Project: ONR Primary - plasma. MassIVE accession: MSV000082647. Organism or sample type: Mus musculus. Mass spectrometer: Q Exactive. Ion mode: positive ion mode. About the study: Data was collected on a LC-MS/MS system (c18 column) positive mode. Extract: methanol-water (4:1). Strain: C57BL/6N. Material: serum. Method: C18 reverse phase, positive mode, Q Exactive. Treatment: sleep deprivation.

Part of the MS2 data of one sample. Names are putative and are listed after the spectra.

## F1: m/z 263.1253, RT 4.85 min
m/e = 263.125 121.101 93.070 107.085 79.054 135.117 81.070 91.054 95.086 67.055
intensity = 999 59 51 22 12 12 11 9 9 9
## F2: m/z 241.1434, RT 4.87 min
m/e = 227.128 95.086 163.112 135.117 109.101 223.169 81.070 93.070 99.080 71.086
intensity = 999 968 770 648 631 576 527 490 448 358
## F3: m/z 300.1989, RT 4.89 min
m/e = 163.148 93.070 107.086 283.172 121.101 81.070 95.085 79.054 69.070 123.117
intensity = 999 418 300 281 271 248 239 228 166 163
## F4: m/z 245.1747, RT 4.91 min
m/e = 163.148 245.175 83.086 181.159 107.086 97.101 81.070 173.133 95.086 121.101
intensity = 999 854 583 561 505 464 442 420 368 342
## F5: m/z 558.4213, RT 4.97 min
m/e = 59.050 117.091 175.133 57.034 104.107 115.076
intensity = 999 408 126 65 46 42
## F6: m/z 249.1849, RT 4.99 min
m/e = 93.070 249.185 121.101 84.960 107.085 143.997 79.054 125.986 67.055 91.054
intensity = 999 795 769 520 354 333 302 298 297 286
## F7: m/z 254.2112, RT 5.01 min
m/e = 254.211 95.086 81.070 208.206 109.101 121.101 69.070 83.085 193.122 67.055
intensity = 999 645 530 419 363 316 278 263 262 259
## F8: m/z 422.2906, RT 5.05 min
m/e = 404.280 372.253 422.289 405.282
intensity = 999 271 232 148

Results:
F1 (263.1253): The ion is C13H20NaO4+. Another ion of the same compound would help confirm this.
F2 (241.1434): The ion is C13H21O4+.
F3 (300.1989): The ion is C16H30NO2S+.
F4 (245.1747): Brassylic acid, C13H24O4, [M+H]+, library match (level 2). SMILES O=C(O)CCCCCCCCCCCC(=O)O Branching and double-bond position are not determined by this spectrum.
F5 (558.4213): C27H56O10, seen as [M+NH4]+; assigned to PPG (9), CC(O)COC(C)COC(C)COC(C)COC(C)COC(C)COC(C)COC(C)COC(C)CO. Class: Organooxygen compounds.
Structure candidates for C27H56O10 [M+NH4]+, most likely first: 97% PPG (9), CC(O)COC(C)COC(C)COC(C)COC(C)COC(C)COC(C)COC(C)COC(C)CO; 3% none of these
F6 (249.1849): The ion is C16H25O2+.
F7 (254.2112): The ion is C15H28NO2+.
F8 (422.2906): C24H40NO5+; most likely C24H39NO5 as [M+H]+. No structure assigned. Class: Prenol lipids.
